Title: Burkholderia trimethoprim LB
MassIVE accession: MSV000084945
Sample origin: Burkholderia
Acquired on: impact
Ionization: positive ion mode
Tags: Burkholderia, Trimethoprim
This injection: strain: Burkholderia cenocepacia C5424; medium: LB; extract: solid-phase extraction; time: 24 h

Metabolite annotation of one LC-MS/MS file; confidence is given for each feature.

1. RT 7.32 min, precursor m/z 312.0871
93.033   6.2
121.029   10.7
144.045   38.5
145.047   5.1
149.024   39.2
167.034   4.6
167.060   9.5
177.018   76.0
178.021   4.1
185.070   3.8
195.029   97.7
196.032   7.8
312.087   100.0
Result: Likely formula C17H13NO5 ([M+H]+, ion C17H14NO5+).
Peak assignments: 312.087 C17H14NO5+ (precursor) | 195.029 C9H7O5+ loss of C8H7N | 177.018 C9H5O4+ loss of C8H9NO | 167.034 C8H7O4+ loss of C9H7NO | 149.024 C8H5O3+ loss of C9H9NO2 | 144.045 C9H6NO+ loss of C8H8O4 | 121.029 C7H5O2+ loss of C10H9NO3 | 93.033 C6H5O+

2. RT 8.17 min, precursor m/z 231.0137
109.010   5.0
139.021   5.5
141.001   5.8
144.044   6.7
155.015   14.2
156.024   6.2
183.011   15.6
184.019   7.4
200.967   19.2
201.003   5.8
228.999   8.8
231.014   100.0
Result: Best formula C9H10O3S2 as [M+H]+; not identified further.
Peak assignments: 231.014 C9H11O3S2+ (precursor) | 201.003 C8H9O2S2+ loss of CH2O | 200.967 C7H5O3S2+ loss of C2H6 | 184.019 C8H8O3S+• | 183.011 C8H7O3S+ loss of CH4S | 156.024 C7H8O2S+• | 155.015 C7H7O2S+ loss of C2H4OS | 141.001 C6H5O2S+ loss of C3H6OS | 139.021 C7H7OS+ loss of C2H4O2S | 109.010 C6H5S+ loss of C3H6O3S

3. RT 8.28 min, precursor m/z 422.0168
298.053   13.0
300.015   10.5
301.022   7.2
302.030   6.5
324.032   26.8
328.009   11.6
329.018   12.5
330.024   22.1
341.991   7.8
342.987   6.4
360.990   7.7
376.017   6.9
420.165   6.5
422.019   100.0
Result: Level 4: C15H6ClF2N7O4 | [M+H]+.
Peak assignments: 422.019 C15H7ClF2N7O4+ (precursor) | 376.017 C14H5ClF2N7O2+ loss of CH2O2 | 330.024 C13H7ClN6O3+• | 298.053 C14H6F2N5O+ loss of CHClN2O3

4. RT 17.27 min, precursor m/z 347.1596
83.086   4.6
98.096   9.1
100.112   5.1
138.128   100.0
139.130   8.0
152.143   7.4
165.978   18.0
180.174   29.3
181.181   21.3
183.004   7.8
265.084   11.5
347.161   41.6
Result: [M+H]+, C19H26N2S2, c1ccc2sc(SN(C3CCCCC3)C3CCCCC3)nc2c1, N,N-Dicyclohexyl-2-benzothiazolesulfenamide [level 2] A positional isomer or stereoisomer could give the same spectrum.
Peak assignments: 347.161 C19H27N2S2+ (precursor) | 265.084 C13H17N2S2+ loss of C6H10 | 183.004 C7H7N2S2+ loss of C12H20 | 180.174 C12H22N+ loss of C7H5NS2 | 165.978 C7H4NS2+ loss of C12H23N | 152.143 C10H18N+ loss of C9H9NS2 | 138.128 C9H16N+ | 100.112 C6H14N+ | 98.096 C6H12N+ | 83.086 C6H11+
